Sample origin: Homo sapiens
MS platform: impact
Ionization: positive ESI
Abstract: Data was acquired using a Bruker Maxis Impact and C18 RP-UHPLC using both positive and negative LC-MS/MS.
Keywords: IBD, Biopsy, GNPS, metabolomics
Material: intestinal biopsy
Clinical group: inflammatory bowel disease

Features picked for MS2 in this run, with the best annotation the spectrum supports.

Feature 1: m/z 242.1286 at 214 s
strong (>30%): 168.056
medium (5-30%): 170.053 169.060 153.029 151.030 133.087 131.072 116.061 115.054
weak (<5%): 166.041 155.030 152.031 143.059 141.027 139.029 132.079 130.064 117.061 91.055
[M+H]+ of C13H20ClNO: threo-Dihydrobupropion, CC(NC(C)(C)C)C(O)c1cccc(Cl)c1. Class: Benzene and substituted derivatives. Estimated probability 0.96.
Fragment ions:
  115.054 C9H7+
  116.061 C9H8+•
  132.079 C9H10N+
  168.056 C9H11ClN+
Structure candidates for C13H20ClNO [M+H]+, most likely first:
  threo-Dihydrobupropion, CC(NC(C)(C)C)C(O)c1cccc(Cl)c1: 0.96
  other: 0.04

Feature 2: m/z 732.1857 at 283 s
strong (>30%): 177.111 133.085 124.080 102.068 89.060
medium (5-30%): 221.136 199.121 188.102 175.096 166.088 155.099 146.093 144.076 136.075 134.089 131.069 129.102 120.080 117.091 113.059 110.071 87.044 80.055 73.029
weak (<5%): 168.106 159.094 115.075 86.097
Formula only (level 4): C27H31F2N7O15, [M+H]+.
Fragment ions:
  73.029 C3H5O2+
  86.097 C5H12N+
  87.044 C4H7O2+
  89.060 C4H9O2+
  110.071 C5H8N3+
  113.059 C6H9O2+
  115.075 C6H11O2+
  117.091 C6H13O2+
  120.080 C8H10N+
  129.102 C6H13N2O+
  131.069 C6H11O3+
  133.085 C6H13O3+
  136.075 C8H10NO+
  144.076 C5H10N3O2+
  155.099 C5H13F2N2O+
  175.096 C8H15O4+
  177.111 C8H17O4+
  188.102 C7H14N3O3+
  199.121 C13H15N2+

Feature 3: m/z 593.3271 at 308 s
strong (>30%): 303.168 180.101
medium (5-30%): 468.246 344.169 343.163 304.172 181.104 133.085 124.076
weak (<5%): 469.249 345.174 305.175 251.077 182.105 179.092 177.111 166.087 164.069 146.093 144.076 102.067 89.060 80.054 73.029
C33H45N4O6+; most likely C33H44N4O6 as [M+H]+. No structure assigned. Estimated probability 0.97.
Fragment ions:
  124.076 C7H10NO+
  180.101 C10H14NO2+
  303.168 C17H23N2O3+
  343.163 C19H23N2O4+
  344.169 C14H24N4O6+•
  468.246 C26H34N3O5+
Structure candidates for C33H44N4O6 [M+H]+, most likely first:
  Urobilinogen, CCC1=C(C)C(Cc2[nH]c(Cc3[nH]c(CC4NC(=O)C(C)=C4CC)c(C)c3CCC(=O)O)c(CCC(=O)O)c2C)NC1=O: 0.47
  CCC1=C(C)C(Cc2[nH]c(Cc3[nH]c(CC4NC(=O)C(CC)=C4C)c(C)c3CCC(=O)O)c(CCC(=O)O)c2C)NC1=O: 0.14
  other: 0.39

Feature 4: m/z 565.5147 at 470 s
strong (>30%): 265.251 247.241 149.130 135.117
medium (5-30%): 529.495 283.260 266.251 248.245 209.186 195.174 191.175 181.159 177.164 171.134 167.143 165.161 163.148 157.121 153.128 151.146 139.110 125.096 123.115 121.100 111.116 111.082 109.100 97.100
Composition C36H69O4+; not identified further. Class: Fatty Acyls. Estimated probability 1.00.
Fragment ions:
  97.100 C7H13+
  109.100 C8H13+
  111.116 C8H15+
  121.100 C9H13+
  125.096 C8H13O+
  135.117 C10H15+
  139.110 C9H15O+
  151.146 C11H19+
  157.121 C9H17O2+
  163.148 C12H19+
  195.174 C13H23O+
  247.241 C18H31+
  265.251 C18H33O+
  529.495 C36H65O2+

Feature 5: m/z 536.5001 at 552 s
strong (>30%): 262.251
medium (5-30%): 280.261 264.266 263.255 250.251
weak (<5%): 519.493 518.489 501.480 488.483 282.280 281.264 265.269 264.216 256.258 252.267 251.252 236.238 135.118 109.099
C34H66NO3+; most likely C34H65NO3 as [M+H]+. No structure assigned. Class: Sphingolipids. Estimated probability 0.96.
Fragment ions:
  250.251 C17H32N+
  252.267 C17H34N+
  262.251 C18H32N+
  280.261 C18H34NO+
  518.489 C34H64NO2+
